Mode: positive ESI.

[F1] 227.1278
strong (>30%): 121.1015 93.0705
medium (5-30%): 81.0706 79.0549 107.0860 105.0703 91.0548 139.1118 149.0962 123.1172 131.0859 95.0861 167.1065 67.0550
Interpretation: Likely formula C12H18O4 ([M+H]+, ion C12H19O4+). CE 27.5.
Fragment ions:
- 67.0550 C5H7+
- 79.0549 C6H7+
- 81.0706 C6H9+
- 91.0548 C7H7+
- 93.0705 C7H9+
- 95.0861 C7H11+
- 105.0703 C8H9+
- 107.0860 C8H11+
- 121.1015 C9H13+
- 123.1172 C9H15+
- 131.0859 C10H11+ (C2H8O4 lost)
- 139.1118 C9H15O+ (C3H4O3 lost)
- 149.0962 C10H13O+ (C2H6O3 lost)
- 167.1065 C10H15O2+ (C2H4O2 lost)
Structure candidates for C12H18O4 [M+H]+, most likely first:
- 0.11 5-[4-(5-oxooxolan-2-yl)butyl]oxolan-2-one, O=C1CCC(CCCCC2CCC(=O)O2)O1
- 0.89 none of these

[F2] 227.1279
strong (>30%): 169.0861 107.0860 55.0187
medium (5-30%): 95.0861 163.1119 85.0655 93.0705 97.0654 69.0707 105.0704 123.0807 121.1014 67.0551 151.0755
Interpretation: Likely formula C12H18O4 ([M+H]+, ion C12H19O4+). CE 27.5.
Fragment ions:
- 55.0187 C3H3O+
- 67.0551 C5H7+
- 69.0707 C5H9+
- 85.0655 C5H9O+
- 93.0705 C7H9+
- 95.0861 C7H11+
- 97.0654 C6H9O+
- 105.0704 C8H9+
- 107.0860 C8H11+
- 121.1014 C9H13+
- 123.0807 C8H11O+
- 151.0755 C9H11O2+ (C3H8O2 lost)
- 163.1119 C11H15O+ (CH2O2 + H2O lost)
- 169.0861 C9H13O3+ (C3H6O lost)

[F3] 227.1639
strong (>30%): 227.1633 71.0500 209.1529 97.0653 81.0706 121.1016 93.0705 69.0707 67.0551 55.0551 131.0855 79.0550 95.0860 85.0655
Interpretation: Composition C13H23O3+; not identified further. CE 27.5.
Fragment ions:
- 55.0551 C4H7+
- 67.0551 C5H7+
- 69.0707 C5H9+
- 71.0500 C4H7O+
- 79.0550 C6H7+
- 81.0706 C6H9+
- 85.0655 C5H9O+
- 93.0705 C7H9+
- 95.0860 C7H11+
- 97.0653 C6H9O+
- 121.1016 C9H13+
- 131.0855 C10H11+ (C3H12O3 lost)
- 227.1633 C13H23O3+ precursor

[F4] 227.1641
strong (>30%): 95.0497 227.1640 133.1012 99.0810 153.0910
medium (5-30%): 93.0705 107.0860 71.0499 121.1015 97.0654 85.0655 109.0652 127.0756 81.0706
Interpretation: Likely formula C13H22O3 ([M+H]+, ion C13H23O3+). CE 27.5.
Fragment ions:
- 71.0499 C4H7O+
- 81.0706 C6H9+
- 85.0655 C5H9O+
- 93.0705 C7H9+
- 95.0497 C6H7O+
- 97.0654 C6H9O+
- 99.0810 C6H11O+
- 107.0860 C8H11+
- 109.0652 C7H9O+
- 121.1015 C9H13+
- 127.0756 C7H11O2+
- 133.1012 C10H13+ (C3H10O3 lost)
- 153.0910 C9H13O2+ (C4H10O lost)
- 227.1640 C13H23O3+ precursor

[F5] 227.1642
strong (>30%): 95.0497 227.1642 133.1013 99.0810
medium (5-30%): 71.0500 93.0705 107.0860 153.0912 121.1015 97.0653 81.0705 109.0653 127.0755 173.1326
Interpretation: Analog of 7-methylidene-10-oxo-4-propan-2-ylundec-5-enoic acid (C=C(C=CC(CCC(=O)O)C(C)C)CCC(C)=O); mass difference -26.0157, -C2H2. So [M+H]+ of C13H22O3. The scaffold is a hypothesis. CE 27.5.
Fragment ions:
- 71.0500 C4H7O+
- 81.0705 C6H9+
- 93.0705 C7H9+
- 95.0497 C6H7O+
- 97.0653 C6H9O+
- 107.0860 C8H11+
- 109.0653 C7H9O+
- 121.1015 C9H13+
- 127.0755 C7H11O2+
- 133.1013 C10H13+ (C3H10O3 lost)
- 153.0912 C9H13O2+ (C4H10O lost)
- 173.1326 C13H17+ (3 H2O lost)
- 227.1642 C13H23O3+ precursor

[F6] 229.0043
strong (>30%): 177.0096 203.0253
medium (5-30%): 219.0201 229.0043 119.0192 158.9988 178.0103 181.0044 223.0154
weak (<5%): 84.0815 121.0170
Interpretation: No annotation. CE 27.5.

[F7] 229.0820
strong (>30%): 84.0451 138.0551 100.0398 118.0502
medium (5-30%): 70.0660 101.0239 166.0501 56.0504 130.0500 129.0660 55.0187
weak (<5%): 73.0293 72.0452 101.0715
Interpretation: Composition C9H13N2O5+; not identified further. Class: Carboxylic acids and derivatives. CE 27.5.
Fragment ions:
- 55.0187 C3H3O+
- 56.0504 C3H6N+
- 70.0660 C4H8N+
- 72.0452 C3H6NO+
- 73.0293 C3H5O2+
- 84.0451 C4H6NO+
- 100.0398 C4H6NO2+
- 101.0239 C4H5O3+
- 101.0715 C4H9N2O+
- 118.0502 C4H8NO3+
- 129.0660 C5H9N2O2+
- 130.0500 C5H8NO3+ (C4H5NO2 lost)
- 138.0551 C7H8NO2+ (C2H5NO3 lost)
- 166.0501 C8H8NO3+ (CH5NO2 lost)
Structure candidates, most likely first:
- 0.30 succinylglutamine, NC(=O)CCC(NC(=O)CCC(=O)O)C(=O)O as [M+H-H2O]+
- 0.11 4-[(2,6-dioxopiperidin-3-yl)amino]-4-oxobutanoic acid, O=C(O)CCC(=O)NC1CCC(=O)NC1=O as [M+H]+ (in silico)
- 0.04 CC(C(=O)O)C(=O)NC1CCC(=O)NC1=O as [M+H]+
- 0.55 none of these

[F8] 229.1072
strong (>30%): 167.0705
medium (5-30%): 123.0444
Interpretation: Likely formula C11H16O5 ([M+H]+, ion C11H17O5+). CE 27.5.
Fragment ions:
- 123.0444 C7H7O2+
- 167.0705 C9H11O3+ (C2H6O2 lost)
Structure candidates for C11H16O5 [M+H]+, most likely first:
- 0.45 3-(4-hydroxy-3,5-dimethoxyphenyl)propane-1,2-diol, COc1cc(CC(O)CO)cc(OC)c1O
- 0.04 chlamydospordiol, COc1cc(=O)oc(C(C)C(C)O)c1CO
- 0.51 none of these

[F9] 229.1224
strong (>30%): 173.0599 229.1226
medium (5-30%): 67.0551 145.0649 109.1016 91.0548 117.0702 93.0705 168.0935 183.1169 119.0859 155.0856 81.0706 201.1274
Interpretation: Composition C15H17O2+; not identified further. CE 27.5.
Fragment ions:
- 67.0551 C5H7+
- 81.0706 C6H9+
- 91.0548 C7H7+
- 93.0705 C7H9+
- 109.1016 C8H13+
- 117.0702 C9H9+
- 119.0859 C9H11+
- 145.0649 C10H9O+ (C5H8O lost)
- 155.0856 C12H11+ (C3H6O2 lost)
- 168.0935 C13H12+•
- 173.0599 C11H9O2+ (C4H8 lost)
- 183.1169 C14H15+ (CH2O2 lost)
- 201.1274 C14H17O+ (CO lost)
- 229.1226 C15H17O2+ precursor

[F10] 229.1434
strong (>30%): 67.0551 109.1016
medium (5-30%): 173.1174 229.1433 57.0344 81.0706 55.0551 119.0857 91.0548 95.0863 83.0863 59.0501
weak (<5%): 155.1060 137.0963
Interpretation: Likely formula C12H20O4 ([M+H]+, ion C12H21O4+). CE 27.5.
Fragment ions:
- 55.0551 C4H7+
- 57.0344 C3H5O+
- 59.0501 C3H7O+
- 67.0551 C5H7+
- 81.0706 C6H9+
- 83.0863 C6H11+
- 91.0548 C7H7+
- 95.0863 C7H11+
- 109.1016 C8H13+
- 119.0857 C9H11+
- 137.0963 C9H13O+ (C3H8O3 lost)
- 155.1060 C9H15O2+ (C3H6O2 lost)
- 173.1174 C9H17O3+ (C3H4O lost)
- 229.1433 C12H21O4+ precursor

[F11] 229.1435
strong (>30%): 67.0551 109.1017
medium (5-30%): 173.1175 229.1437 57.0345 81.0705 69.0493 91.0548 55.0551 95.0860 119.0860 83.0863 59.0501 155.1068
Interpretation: Likely formula C12H20O4 ([M+H]+, ion C12H21O4+). CE 27.5.
Fragment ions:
- 55.0551 C4H7+
- 57.0345 C3H5O+
- 59.0501 C3H7O+
- 67.0551 C5H7+
- 81.0705 C6H9+
- 83.0863 C6H11+
- 91.0548 C7H7+
- 95.0860 C7H11+
- 109.1017 C8H13+
- 119.0860 C9H11+
- 155.1068 C9H15O2+ (C3H6O2 lost)
- 173.1175 C9H17O3+ (C3H4O lost)
- 229.1437 C12H21O4+ precursor

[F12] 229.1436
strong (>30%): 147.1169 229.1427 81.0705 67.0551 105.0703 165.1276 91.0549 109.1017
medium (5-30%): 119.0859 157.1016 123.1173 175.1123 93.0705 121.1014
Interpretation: [M+H]+ of FA 12:2;O2, C12H20O4; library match, given at the level the spectrum supports. CE 27.5.
Fragment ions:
- 67.0551 C5H7+
- 81.0705 C6H9+
- 91.0549 C7H7+
- 93.0705 C7H9+
- 105.0703 C8H9+
- 109.1017 C8H13+
- 119.0859 C9H11+
- 121.1014 C9H13+
- 123.1173 C9H15+
- 147.1169 C11H15+ (CH6O4 lost)
- 157.1016 C12H13+ (H8O4 lost)
- 165.1276 C11H17O+ (CH2O2 + H2O lost)
- 175.1123 C12H15O+ (3 H2O lost)
- 229.1427 C12H21O4+ precursor

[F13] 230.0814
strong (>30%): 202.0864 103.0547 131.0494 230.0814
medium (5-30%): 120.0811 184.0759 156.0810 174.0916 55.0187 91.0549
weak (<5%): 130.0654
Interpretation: Composition C13H12NO3+; not identified further. CE 27.5.
Fragment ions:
- 55.0187 C3H3O+
- 91.0549 C7H7+
- 103.0547 C8H7+
- 130.0654 C9H8N+
- 131.0494 C9H7O+ (C4H5NO2 lost)
- 156.0810 C11H10N+ (C2H2O3 lost)
- 174.0916 C11H12NO+ (C2O2 lost)
- 184.0759 C12H10NO+ (CH2O2 lost)
- 202.0864 C12H12NO2+ (CO lost)
- 230.0814 C13H12NO3+ precursor
Structure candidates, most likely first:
- 0.18 1-(3-oxo-1,2-dihydroinden-2-yl)pyrrolidine-2,5-dione, O=C1c2ccccc2CC1N1C(=O)CCC1=O as [M+H]+
- 0.08 2-(2,5-dioxopyrrolidin-1-yl)-3-phenylprop-2-enal, O=CC(=Cc1ccccc1)N1C(=O)CCC1=O as [M+H]+
- 0.07 2-(2,5-dioxopyrrolidin-1-yl)-3-phenylpropanoic acid, O=C(O)C(Cc1ccccc1)N1C(=O)CCC1=O as [M+H-H2O]+
- 0.67 none of these

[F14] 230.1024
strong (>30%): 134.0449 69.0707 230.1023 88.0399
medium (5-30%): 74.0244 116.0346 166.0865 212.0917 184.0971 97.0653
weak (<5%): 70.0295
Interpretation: Likely formula C10H15NO5 ([M+H]+, ion C10H16NO5+). CE 27.5.
Fragment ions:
- 69.0707 C5H9+
- 70.0295 C3H4NO+
- 74.0244 C2H4NO2+
- 88.0399 C3H6NO2+
- 97.0653 C6H9O+
- 116.0346 C4H6NO3+
- 134.0449 C4H8NO4+ (C6H8O lost)
- 166.0865 C9H12NO2+ (CH2O2 + H2O lost)
- 184.0971 C9H14NO3+ (CH2O2 lost)
- 212.0917 C10H14NO4+ (H2O lost)
- 230.1023 C10H16NO5+ precursor
Structure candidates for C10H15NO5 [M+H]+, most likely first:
- 0.12 2-(cyclopentanecarbonylamino)butanedioic acid, O=C(O)CC(NC(=O)C1CCCC1)C(=O)O
- 0.11 CCCC=CC(=O)NC(CC(=O)O)C(=O)O (in silico)
- 0.77 none of these

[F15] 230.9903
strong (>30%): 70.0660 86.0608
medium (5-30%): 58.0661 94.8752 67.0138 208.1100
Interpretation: Not annotated. CE 27.5.

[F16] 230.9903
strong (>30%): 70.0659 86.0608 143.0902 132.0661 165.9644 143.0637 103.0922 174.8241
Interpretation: Unknown. CE 27.5.

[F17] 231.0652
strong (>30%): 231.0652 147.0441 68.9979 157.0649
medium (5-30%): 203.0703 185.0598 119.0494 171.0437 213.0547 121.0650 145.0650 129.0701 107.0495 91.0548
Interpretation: Likely formula C13H10O4 ([M+H]+, ion C13H11O4+). CE 27.5.
Fragment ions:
- 68.9979 C3HO2+
- 91.0548 C7H7+
- 107.0495 C7H7O+
- 119.0494 C8H7O+
- 129.0701 C10H9+
- 145.0650 C10H9O+ (C3H2O3 lost)
- 147.0441 C9H7O2+ (C4H4O2 lost)
- 157.0649 C11H9O+ (C2H2O3 lost)
- 171.0437 C11H7O2+ (C2H4O2 lost)
- 185.0598 C12H9O2+ (CH2O2 lost)
- 203.0703 C12H11O3+ (CO lost)
- 213.0547 C13H9O3+ (H2O lost)
- 231.0652 C13H11O4+ precursor
Structure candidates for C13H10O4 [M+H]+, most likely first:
- 0.24 Bis-noryangonin, O=c1cc(O)cc(C=Cc2ccc(O)cc2)o1
- 0.76 none of these

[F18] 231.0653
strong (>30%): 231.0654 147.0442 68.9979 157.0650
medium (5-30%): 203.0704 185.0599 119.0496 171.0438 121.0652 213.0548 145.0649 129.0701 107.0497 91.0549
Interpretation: Likely formula C13H10O4 ([M+H]+, ion C13H11O4+). CE 27.5.
Fragment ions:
- 68.9979 C3HO2+
- 91.0549 C7H7+
- 107.0497 C7H7O+
- 119.0496 C8H7O+
- 129.0701 C10H9+
- 145.0649 C10H9O+ (C3H2O3 lost)
- 147.0442 C9H7O2+ (C4H4O2 lost)
- 157.0650 C11H9O+ (C2H2O3 lost)
- 171.0438 C11H7O2+ (C2H4O2 lost)
- 185.0599 C12H9O2+ (CH2O2 lost)
- 203.0704 C12H11O3+ (CO lost)
- 213.0548 C13H9O3+ (H2O lost)
- 231.0654 C13H11O4+ precursor
Structure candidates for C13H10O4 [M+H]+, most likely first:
- 0.24 Bis-noryangonin, O=c1cc(O)cc(C=Cc2ccc(O)cc2)o1
- 0.76 none of these

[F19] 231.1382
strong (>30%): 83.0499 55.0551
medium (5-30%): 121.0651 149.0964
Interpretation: Composition C15H19O2+; not identified further. CE 27.5.
Fragment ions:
- 55.0551 C4H7+
- 83.0499 C5H7O+
- 121.0651 C8H9O+
- 149.0964 C10H13O+ (C5H6O lost)

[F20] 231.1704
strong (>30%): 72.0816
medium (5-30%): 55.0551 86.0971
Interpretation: Likely formula C11H22N2O3 ([M+H]+, ion C11H23N2O3+). Class: Carboxylic acids and derivatives. CE 27.5.
Fragment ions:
- 55.0551 C4H7+
- 72.0816 C4H10N+
- 86.0971 C5H12N+
Structure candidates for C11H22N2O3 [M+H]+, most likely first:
- 0.08 Valylleucine, CC(C)CC(NC(=O)C(N)C(C)C)C(=O)O
- 0.05 ValylIsoleucine, CCC(C)C(NC(=O)C(N)C(C)C)C(=O)O
- 0.87 none of these

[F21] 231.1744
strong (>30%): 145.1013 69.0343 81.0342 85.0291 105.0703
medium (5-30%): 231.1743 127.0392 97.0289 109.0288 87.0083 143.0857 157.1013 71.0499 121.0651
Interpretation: Composition C16H23O+; not identified further. CE 27.5.
Fragment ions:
- 69.0343 C4H5O+
- 71.0499 C4H7O+
- 81.0342 C5H5O+
- 105.0703 C8H9+
- 121.0651 C8H9O+
- 143.0857 C11H11+ (C5H12O lost)
- 145.1013 C11H13+ (C5H10O lost)
- 157.1013 C12H13+ (C4H10O lost)
- 231.1743 C16H23O+ precursor

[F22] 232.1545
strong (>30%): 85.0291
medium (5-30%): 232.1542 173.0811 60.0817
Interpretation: C11H22NO4, seen as [M]+: CAR 4:0. Branching and the place of the chain on the backbone are not determined. CE 27.5.
Fragment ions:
- 60.0817 C3H10N+
- 85.0291 C4H5O2+
- 173.0811 C8H13O4+ (C3H9N lost)
- 232.1542 C11H22NO4+ precursor

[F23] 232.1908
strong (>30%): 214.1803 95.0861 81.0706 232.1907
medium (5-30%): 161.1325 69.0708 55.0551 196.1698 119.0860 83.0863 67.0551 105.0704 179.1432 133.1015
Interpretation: Composition C12H26NO3+; not identified further. CE 27.5.
Fragment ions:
- 55.0551 C4H7+
- 67.0551 C5H7+
- 69.0708 C5H9+
- 81.0706 C6H9+
- 83.0863 C6H11+
- 95.0861 C7H11+
- 105.0704 C8H9+
- 119.0860 C9H11+
- 133.1015 C10H13+ (C2H13NO3 lost)
- 161.1325 C12H17+ (H9NO3 lost)
- 179.1432 C12H19O+ (2 H2O + NH3 lost)
- 196.1698 C12H22NO+ (2 H2O lost)
- 214.1803 C12H24NO2+ (H2O lost)
- 232.1907 C12H26NO3+ precursor

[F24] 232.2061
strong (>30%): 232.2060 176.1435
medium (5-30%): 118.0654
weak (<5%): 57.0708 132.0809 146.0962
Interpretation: Composition C16H26N+; not identified further. CE 27.5.
Fragment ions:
- 57.0708 C4H9+
- 118.0654 C8H8N+
- 132.0809 C9H10N+
- 146.0962 C10H12N+ (C6H14 lost)
- 176.1435 C12H18N+ (C4H8 lost)
- 232.2060 C16H26N+ precursor

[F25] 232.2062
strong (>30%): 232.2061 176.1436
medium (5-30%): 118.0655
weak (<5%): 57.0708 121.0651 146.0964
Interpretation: Composition C16H26N+; not identified further. CE 27.5.
Fragment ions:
- 57.0708 C4H9+
- 118.0655 C8H8N+
- 146.0964 C10H12N+ (C6H14 lost)
- 176.1436 C12H18N+ (C4H8 lost)
- 232.2061 C16H26N+ precursor

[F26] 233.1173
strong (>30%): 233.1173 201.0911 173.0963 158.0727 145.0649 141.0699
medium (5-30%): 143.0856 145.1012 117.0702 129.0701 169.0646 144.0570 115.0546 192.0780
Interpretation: Composition C14H17O3+; not identified further. CE 27.5.
Fragment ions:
- 115.0546 C9H7+
- 117.0702 C9H9+
- 129.0701 C10H9+
- 141.0699 C11H9+ (C3H8O3 lost)
- 143.0856 C11H11+ (C3H6O3 lost)
- 144.0570 C10H8O+•
- 145.0649 C10H9O+ (C4H8O2 lost)
- 145.1012 C11H13+ (C3H4O3 lost)
- 158.0727 C11H10O+•
- 169.0646 C12H9O+ (C2H8O2 lost)
- 173.0963 C12H13O+ (C2H4O2 lost)
- 192.0780 C11H12O3+•
- 201.0911 C13H13O2+ (CH4O lost)
- 233.1173 C14H17O3+ precursor

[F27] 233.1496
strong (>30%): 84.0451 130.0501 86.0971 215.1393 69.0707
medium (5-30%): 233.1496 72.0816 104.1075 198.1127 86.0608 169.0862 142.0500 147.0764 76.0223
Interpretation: Likely formula C10H20N2O4 ([M+H]+, ion C10H21N2O4+). CE 27.5.
Fragment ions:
- 69.0707 C5H9+
- 72.0816 C4H10N+
- 84.0451 C4H6NO+
- 86.0608 C4H8NO+
- 86.0971 C5H12N+
- 104.1075 C5H14NO+
- 130.0501 C5H8NO3+
- 147.0764 C5H11N2O3+ (C5H10O lost)
- 169.0862 C9H13O3+ (CH8N2O lost)
- 198.1127 C10H16NO3+ (H2O + NH3 lost)
- 215.1393 C10H19N2O3+ (H2O lost)
- 233.1496 C10H21N2O4+ precursor

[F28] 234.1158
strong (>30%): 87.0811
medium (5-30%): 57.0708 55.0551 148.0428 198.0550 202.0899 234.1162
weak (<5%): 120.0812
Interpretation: Composition C10H20NO3S+; not identified further. Class: Carboxylic acids and derivatives. CE 27.5.
Fragment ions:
- 55.0551 C4H7+
- 57.0708 C4H9+
- 87.0811 C5H11O+
- 120.0812 C8H10N+
- 148.0428 C5H10NO2S+ (C5H10O lost)
- 202.0899 C9H16NO2S+ (CH4O lost)
- 234.1162 C10H20NO3S+ precursor

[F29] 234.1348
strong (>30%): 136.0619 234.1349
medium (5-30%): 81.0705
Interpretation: Likely formula C11H15N5O ([M+H]+, ion C11H16N5O+). CE 27.5.
Fragment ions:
- 81.0705 C6H9+
- 136.0619 C5H6N5+ (C6H10O lost)
- 234.1349 C11H16N5O+ precursor
Structure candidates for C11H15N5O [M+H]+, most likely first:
- 0.04 9-(5-ethyloxolan-2-yl)purin-6-amine, CCC1CCC(n2cnc3c(N)ncnc32)O1
- 0.04 9-[(2R,4S,5R)-4,5-dimethyloxolan-2-yl]purin-6-amine, CC1CC(n2cnc3c(N)ncnc32)OC1C
- 0.03 9-[(5R)-3,5-dimethyloxolan-2-yl]purin-6-amine, CC1CC(C)C(n2cnc3c(N)ncnc32)O1
- 0.89 none of these

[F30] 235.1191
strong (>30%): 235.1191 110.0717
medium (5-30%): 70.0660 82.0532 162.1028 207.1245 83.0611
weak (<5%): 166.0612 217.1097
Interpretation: C11H14N4O2, seen as [M+H]+. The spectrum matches Cyclo(his-pro), O=C1NC(Cc2cnc[nH]2)C(=O)N2CCCC12 (MSI level 2). CE 27.5.
Fragment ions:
- 70.0660 C4H8N+
- 83.0611 C4H7N2+
- 110.0717 C5H8N3+
- 162.1028 C9H12N3+ (C2H3NO2 lost)
- 166.0612 C7H8N3O2+ (C4H7N lost)
- 207.1245 C10H15N4O+ (CO lost)
- 217.1097 C11H13N4O+ (H2O lost)
- 235.1191 C11H15N4O2+ precursor

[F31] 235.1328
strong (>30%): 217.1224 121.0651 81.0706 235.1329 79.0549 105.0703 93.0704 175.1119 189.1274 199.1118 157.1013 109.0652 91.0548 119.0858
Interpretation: Composition C14H19O3+; not identified further. CE 27.5.
Fragment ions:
- 79.0549 C6H7+
- 81.0706 C6H9+
- 91.0548 C7H7+
- 93.0704 C7H9+
- 105.0703 C8H9+
- 109.0652 C7H9O+
- 119.0858 C9H11+
- 121.0651 C8H9O+
- 157.1013 C12H13+ (C2H6O3 lost)
- 175.1119 C12H15O+ (C2H4O2 lost)
- 189.1274 C13H17O+ (CH2O2 lost)
- 199.1118 C14H15O+ (2 H2O lost)
- 217.1224 C14H17O2+ (H2O lost)
- 235.1329 C14H19O3+ precursor

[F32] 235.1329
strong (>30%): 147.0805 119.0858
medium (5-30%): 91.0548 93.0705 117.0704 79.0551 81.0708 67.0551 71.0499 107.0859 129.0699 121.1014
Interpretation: Composition C14H19O3+; not identified further. CE 27.5.
Fragment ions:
- 67.0551 C5H7+
- 71.0499 C4H7O+
- 79.0551 C6H7+
- 81.0708 C6H9+
- 91.0548 C7H7+
- 93.0705 C7H9+
- 107.0859 C8H11+
- 117.0704 C9H9+
- 119.0858 C9H11+
- 121.1014 C9H13+
- 129.0699 C10H9+
- 147.0805 C10H11O+ (C4H8O2 lost)

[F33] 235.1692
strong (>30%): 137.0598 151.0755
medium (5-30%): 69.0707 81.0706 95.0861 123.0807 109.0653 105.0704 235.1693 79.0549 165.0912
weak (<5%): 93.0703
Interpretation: Likely formula C15H22O2 ([M+H]+, ion C15H23O2+). CE 27.5.
Fragment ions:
- 69.0707 C5H9+
- 79.0549 C6H7+
- 81.0706 C6H9+
- 93.0703 C7H9+
- 95.0861 C7H11+
- 105.0704 C8H9+
- 109.0653 C7H9O+
- 123.0807 C8H11O+
- 137.0598 C8H9O2+ (C7H14 lost)
- 151.0755 C9H11O2+ (C6H12 lost)
- 165.0912 C10H13O2+ (C5H10 lost)
- 235.1693 C15H23O2+ precursor

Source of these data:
Organism listed for the study: Persicaria chinensis
Acquired on: Q Exactive
Dataset: Reference metabolome of Persicaria chinensis, several tissues, redundant spectra removed
